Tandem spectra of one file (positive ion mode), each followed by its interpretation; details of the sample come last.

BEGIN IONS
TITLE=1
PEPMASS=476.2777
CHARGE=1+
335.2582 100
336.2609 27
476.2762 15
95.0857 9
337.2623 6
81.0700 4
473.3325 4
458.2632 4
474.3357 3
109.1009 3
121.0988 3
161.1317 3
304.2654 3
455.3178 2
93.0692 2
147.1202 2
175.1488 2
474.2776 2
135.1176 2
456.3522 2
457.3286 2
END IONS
Fragments are those of a lysophosphatidylethanolamine. Mass fits LPE 18:3, C23H42NO7P, as [M+H]+. Double-bond position and branching are not determined. RT = 6.6 min.
Peak assignments: m/z 476.2762 C23H43NO7P+ (precursor) | m/z 335.2582 C21H35O3+ | m/z 95.0857 C7H11+ | m/z 81.0700 C6H9+

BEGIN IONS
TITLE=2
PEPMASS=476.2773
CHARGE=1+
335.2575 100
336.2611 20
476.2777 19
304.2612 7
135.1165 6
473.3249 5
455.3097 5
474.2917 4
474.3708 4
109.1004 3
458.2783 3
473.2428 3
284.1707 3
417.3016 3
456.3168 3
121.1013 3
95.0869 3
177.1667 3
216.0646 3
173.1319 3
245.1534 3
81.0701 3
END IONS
Level 3: LPE 18:3 | C23H42NO7P | [M+H]+. Double-bond position and branching are not determined. RT = 6.6 min.
Peak assignments: m/z 476.2777 C23H43NO7P+ (precursor) | m/z 335.2575 C21H35O3+ | m/z 135.1165 C10H15+

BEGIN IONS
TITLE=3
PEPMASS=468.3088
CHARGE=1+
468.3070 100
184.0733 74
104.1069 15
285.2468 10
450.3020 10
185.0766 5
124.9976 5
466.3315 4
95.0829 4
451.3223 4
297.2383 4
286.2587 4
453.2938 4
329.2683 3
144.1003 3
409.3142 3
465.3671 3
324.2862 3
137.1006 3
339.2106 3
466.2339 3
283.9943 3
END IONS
LPC 14:0, C22H46NO7P, [M+H]+; lysophosphatidylcholine by its class-specific fragments. RT = 6.7 min.
Peak assignments: m/z 468.3070 C22H47NO7P+ (precursor) | m/z 329.2683 C19H37O4+ | m/z 285.2468 C20H31N+• | m/z 184.0733 C5H15NO4P+ | m/z 104.1069 C5H14NO+

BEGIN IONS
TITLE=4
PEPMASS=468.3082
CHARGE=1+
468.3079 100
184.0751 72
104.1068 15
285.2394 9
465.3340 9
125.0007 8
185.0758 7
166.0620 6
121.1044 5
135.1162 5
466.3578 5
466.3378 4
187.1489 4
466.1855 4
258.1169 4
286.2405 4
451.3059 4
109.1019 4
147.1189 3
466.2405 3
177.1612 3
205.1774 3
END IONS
lysophosphatidylcholine; LPC 14:0; C22H46NO7P; [M+H]+. Branching and the place of the chain on the backbone are not determined. RT = 6.7 min.
Peak assignments: m/z 468.3079 C22H47NO7P+ (precursor) | m/z 187.1489 C14H19+ | m/z 184.0751 C12H10NO+ | m/z 135.1162 C10H15+ | m/z 125.0007 C2H6O4P+ | m/z 109.1019 C8H13+ | m/z 104.1068 C5H14NO+

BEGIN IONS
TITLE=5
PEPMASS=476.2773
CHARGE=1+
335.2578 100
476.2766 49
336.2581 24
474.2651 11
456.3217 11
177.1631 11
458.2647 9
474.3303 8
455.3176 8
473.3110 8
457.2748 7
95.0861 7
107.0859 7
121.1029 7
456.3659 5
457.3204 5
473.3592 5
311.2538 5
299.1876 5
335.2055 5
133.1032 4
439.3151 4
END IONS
lysophosphatidylethanolamine; LPE 18:3; C23H42NO7P; [M+H]+. RT = 6.7 min.
Peak assignments: m/z 476.2766 C23H43NO7P+ (precursor) | m/z 458.2647 C23H41NO6P+ | m/z 335.2578 C21H35O3+ | m/z 177.1631 C13H21+ | m/z 107.0859 C8H11+ | m/z 95.0861 C7H11+

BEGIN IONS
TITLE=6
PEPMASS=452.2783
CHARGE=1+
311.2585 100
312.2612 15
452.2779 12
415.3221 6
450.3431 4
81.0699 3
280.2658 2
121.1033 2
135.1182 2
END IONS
lysophosphatidylethanolamine; LPE 16:1; C21H42NO7P; [M+H]+. The chain is known only by its carbons and double bonds. RT = 6.7 min.
Peak assignments: m/z 452.2779 C21H43NO7P+ (precursor) | m/z 311.2585 C19H35O3+

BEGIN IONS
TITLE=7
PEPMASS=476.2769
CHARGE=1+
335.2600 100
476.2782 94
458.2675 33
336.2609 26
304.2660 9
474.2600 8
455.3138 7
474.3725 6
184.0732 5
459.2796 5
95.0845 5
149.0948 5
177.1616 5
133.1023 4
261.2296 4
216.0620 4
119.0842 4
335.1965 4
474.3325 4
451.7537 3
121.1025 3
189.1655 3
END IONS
The ion is C23H43NO7P+. (p = 1.00). RT = 6.7 min.
Peak assignments: m/z 476.2782 C23H43NO7P+ (precursor) | m/z 458.2675 C23H41NO6P+ | m/z 335.2600 C21H35O3+ | m/z 304.2660 C20H34NO+ | m/z 184.0732 C5H15NO4P+ | m/z 133.1023 C10H13+

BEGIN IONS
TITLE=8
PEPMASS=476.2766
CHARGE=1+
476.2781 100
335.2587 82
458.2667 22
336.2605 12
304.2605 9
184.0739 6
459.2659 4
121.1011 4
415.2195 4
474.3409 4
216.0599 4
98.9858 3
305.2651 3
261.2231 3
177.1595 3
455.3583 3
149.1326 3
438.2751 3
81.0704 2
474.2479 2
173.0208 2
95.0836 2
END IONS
The ion is C23H43NO7P+. (p = 1.00). RT = 6.7 min.
Peak assignments: m/z 476.2781 C23H43NO7P+ (precursor) | m/z 458.2667 C23H41NO6P+ | m/z 335.2587 C21H35O3+ | m/z 184.0739 C5H15NO4P+ | m/z 121.1011 C9H13+

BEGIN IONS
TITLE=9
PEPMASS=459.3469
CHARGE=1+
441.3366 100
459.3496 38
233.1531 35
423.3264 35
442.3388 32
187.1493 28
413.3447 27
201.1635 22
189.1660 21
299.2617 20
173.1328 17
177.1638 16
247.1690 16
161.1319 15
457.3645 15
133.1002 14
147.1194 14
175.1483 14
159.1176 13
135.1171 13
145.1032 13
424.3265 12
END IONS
The ion is C29H47O4+. (p = 1.00). RT = 6.7 min.
Peak assignments: m/z 459.3496 C29H47O4+ (precursor) | m/z 441.3366 C29H45O3+ | m/z 423.3264 C29H43O2+ | m/z 413.3447 C28H45O2+ | m/z 247.1690 C16H23O2+ | m/z 233.1531 C15H21O2+ | m/z 201.1635 C15H21+ | m/z 187.1493 C14H19+ | m/z 177.1638 C13H21+ | m/z 175.1483 C13H19+ | m/z 173.1328 C13H17+ | m/z 161.1319 C12H17+ | m/z 159.1176 C12H15+ | m/z 135.1171 C10H15+

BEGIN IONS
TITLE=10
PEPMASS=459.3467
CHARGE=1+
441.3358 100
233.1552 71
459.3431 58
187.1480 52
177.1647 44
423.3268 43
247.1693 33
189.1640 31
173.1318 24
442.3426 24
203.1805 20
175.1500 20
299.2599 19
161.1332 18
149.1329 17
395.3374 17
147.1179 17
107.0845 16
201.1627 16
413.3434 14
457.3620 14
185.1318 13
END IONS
Level 3: C29H46O4 | [M+H]+ | Platanic acid or isomer | CC(=O)C1CCC2(C(=O)O)CCC3(C)C(CCC4C5(C)CCC(O)C(C)(C)C5CCC43C)C12. RT = 6.7 min.
Peak assignments: m/z 459.3431 C29H47O4+ (precursor) | m/z 441.3358 C29H45O3+ | m/z 423.3268 C29H43O2+ | m/z 413.3434 C28H45O2+ | m/z 233.1552 C15H21O2+ | m/z 203.1805 C15H23+ | m/z 189.1640 C14H21+ | m/z 187.1480 C14H19+ | m/z 185.1318 C14H17+ | m/z 177.1647 C13H21+ | m/z 173.1318 C13H17+ | m/z 161.1332 C12H17+ | m/z 149.1329 C11H17+ | m/z 147.1179 C11H15+

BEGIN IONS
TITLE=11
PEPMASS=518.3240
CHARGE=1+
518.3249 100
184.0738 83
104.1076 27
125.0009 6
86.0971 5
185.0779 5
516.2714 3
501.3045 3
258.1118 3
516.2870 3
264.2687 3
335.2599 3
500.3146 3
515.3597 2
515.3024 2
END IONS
lysophosphatidylcholine; LPC 18:3; C26H48NO7P; [M+H]+. RT = 6.8 min.
Peak assignments: m/z 518.3249 C26H49NO7P+ (precursor) | m/z 184.0738 C5H15NO4P+ | m/z 125.0009 C2H6O4P+ | m/z 104.1076 C5H14NO+ | m/z 86.0971 C5H12N+

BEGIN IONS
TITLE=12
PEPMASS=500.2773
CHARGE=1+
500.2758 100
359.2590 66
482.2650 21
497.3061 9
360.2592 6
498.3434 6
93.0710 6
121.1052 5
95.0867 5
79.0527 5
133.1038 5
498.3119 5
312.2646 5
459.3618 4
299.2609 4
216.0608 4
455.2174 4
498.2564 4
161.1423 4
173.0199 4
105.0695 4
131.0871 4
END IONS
[M+H]+ of LPE 20:5, C25H42NO7P (rule-based lipid annotation). RT = 6.8 min.
Peak assignments: m/z 500.2758 C25H43NO7P+ (precursor) | m/z 482.2650 C25H41NO6P+ | m/z 455.2174 C23H36O7P+ | m/z 359.2590 C23H35O3+ | m/z 105.0695 C8H9+ | m/z 95.0867 C7H11+ | m/z 93.0710 C7H9+

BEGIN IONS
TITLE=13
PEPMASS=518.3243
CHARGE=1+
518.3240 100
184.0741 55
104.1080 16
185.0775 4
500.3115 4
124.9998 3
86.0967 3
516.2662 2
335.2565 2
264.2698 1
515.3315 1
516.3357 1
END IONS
[M+H]+ of LPC 18:3, C26H48NO7P (rule-based lipid annotation). RT = 6.8 min.
Peak assignments: m/z 518.3240 C26H49NO7P+ (precursor) | m/z 500.3115 C26H47NO6P+ | m/z 184.0741 C5H15NO4P+ | m/z 124.9998 C2H6O4P+ | m/z 104.1080 C5H14NO+ | m/z 86.0967 C5H12N+

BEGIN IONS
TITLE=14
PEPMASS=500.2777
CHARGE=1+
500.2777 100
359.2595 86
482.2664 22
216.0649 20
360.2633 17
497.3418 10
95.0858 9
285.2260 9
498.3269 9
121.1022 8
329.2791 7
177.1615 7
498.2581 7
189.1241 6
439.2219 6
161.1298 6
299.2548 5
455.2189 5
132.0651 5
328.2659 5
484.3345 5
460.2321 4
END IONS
Lipid: LPE 20:5 (C25H42NO7P, [M+H]+). RT = 6.8 min.
Peak assignments: m/z 500.2777 C25H43NO7P+ (precursor) | m/z 482.2664 C25H41NO6P+ | m/z 455.2189 C23H36O7P+ | m/z 359.2595 C23H35O3+ | m/z 328.2659 C22H34NO+ | m/z 132.0651 C5H10NO3+ | m/z 121.1022 C9H13+ | m/z 95.0858 C7H11+

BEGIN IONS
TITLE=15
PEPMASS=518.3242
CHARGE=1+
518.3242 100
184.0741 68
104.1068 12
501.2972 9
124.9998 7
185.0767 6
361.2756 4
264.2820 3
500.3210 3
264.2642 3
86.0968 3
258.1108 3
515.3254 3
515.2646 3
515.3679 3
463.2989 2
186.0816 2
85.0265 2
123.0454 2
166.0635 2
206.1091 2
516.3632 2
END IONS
Level 3: LPC 18:3 | C26H48NO7P | [M+H]+. RT = 6.8 min.
Peak assignments: m/z 518.3242 C26H49NO7P+ (precursor) | m/z 501.2972 C26H46O7P+ | m/z 361.2756 C23H37O3+ | m/z 258.1108 C8H21NO6P+ | m/z 184.0741 C5H15NO4P+ | m/z 124.9998 C2H6O4P+ | m/z 104.1068 C5H14NO+ | m/z 86.0968 C5H12N+

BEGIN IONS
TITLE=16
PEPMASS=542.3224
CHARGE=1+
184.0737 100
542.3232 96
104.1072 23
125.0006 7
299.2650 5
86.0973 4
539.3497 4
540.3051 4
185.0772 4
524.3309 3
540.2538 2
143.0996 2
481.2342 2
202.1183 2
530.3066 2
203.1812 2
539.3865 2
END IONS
LPC 20:5, C28H48NO7P, [M+H]+; lysophosphatidylcholine by its class-specific fragments. RT = 6.8 min.
Peak assignments: m/z 542.3232 C28H49NO7P+ (precursor) | m/z 184.0737 C5H15NO4P+ | m/z 125.0006 C2H6O4P+ | m/z 104.1072 C5H14NO+ | m/z 86.0973 C5H12N+

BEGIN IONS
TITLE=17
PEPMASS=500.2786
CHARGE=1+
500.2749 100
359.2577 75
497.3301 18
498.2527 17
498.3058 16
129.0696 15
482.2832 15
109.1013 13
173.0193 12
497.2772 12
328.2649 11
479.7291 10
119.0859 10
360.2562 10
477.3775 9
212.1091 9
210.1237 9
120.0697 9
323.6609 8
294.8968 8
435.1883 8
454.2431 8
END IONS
Lipid: LPE 20:5 (C25H42NO7P, [M+H]+). RT = 6.8 min.
Peak assignments: m/z 500.2749 C25H43NO7P+ (precursor) | m/z 360.2562 C22H34NO3+ | m/z 359.2577 C23H35O3+ | m/z 328.2649 C22H34NO+ | m/z 129.0696 C10H9+ | m/z 119.0859 C9H11+ | m/z 109.1013 C8H13+

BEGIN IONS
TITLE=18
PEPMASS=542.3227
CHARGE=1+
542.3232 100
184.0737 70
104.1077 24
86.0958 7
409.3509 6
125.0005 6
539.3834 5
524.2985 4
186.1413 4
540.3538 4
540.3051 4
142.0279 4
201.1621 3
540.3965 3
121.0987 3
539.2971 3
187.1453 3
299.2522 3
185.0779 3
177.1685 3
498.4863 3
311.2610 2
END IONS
Lipid: LPC 20:5 (C28H48NO7P, [M+H]+). RT = 6.8 min.
Peak assignments: m/z 542.3232 C28H49NO7P+ (precursor) | m/z 184.0737 C5H15NO4P+ | m/z 125.0005 C2H6O4P+ | m/z 104.1077 C5H14NO+ | m/z 86.0958 C5H12N+

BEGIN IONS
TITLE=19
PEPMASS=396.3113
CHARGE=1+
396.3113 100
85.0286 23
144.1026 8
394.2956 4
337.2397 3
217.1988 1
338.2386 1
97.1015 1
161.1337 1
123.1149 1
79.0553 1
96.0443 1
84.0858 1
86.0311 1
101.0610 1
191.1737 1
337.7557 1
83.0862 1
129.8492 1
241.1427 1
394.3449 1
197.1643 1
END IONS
Fragments are those of a acylcarnitine. Mass fits CAR 16:2, C23H41NO4, as [M+H]+. RT = 6.8 min.
Peak assignments: m/z 396.3113 C23H42NO4+ (precursor) | m/z 337.2397 C20H33O4+ | m/z 161.1337 C12H17+ | m/z 144.1026 C7H14NO2+ | m/z 97.1015 C7H13+ | m/z 85.0286 C4H5O2+

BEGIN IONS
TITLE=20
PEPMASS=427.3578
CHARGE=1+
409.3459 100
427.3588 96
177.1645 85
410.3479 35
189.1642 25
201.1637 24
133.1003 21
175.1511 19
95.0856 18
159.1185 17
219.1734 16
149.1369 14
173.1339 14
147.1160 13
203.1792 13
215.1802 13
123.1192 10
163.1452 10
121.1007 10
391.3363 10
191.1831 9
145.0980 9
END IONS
The ion is C29H47O2+. (p = 1.00). RT = 6.8 min.
Peak assignments: m/z 427.3588 C29H47O2+ (precursor) | m/z 409.3459 C29H45O+ | m/z 391.3363 C29H43+ | m/z 219.1734 C15H23O+ | m/z 215.1802 C16H23+ | m/z 203.1792 C15H23+ | m/z 201.1637 C15H21+ | m/z 189.1642 C14H21+ | m/z 177.1645 C13H21+ | m/z 173.1339 C13H17+ | m/z 121.1007 C9H13+ | m/z 95.0856 C7H11+

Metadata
Organism: Mus musculus
Instrument: maXis
Preparation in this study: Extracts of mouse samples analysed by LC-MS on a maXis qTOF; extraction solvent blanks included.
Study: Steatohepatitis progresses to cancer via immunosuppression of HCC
Tags: HCC, NAFLD, NASH
MassIVE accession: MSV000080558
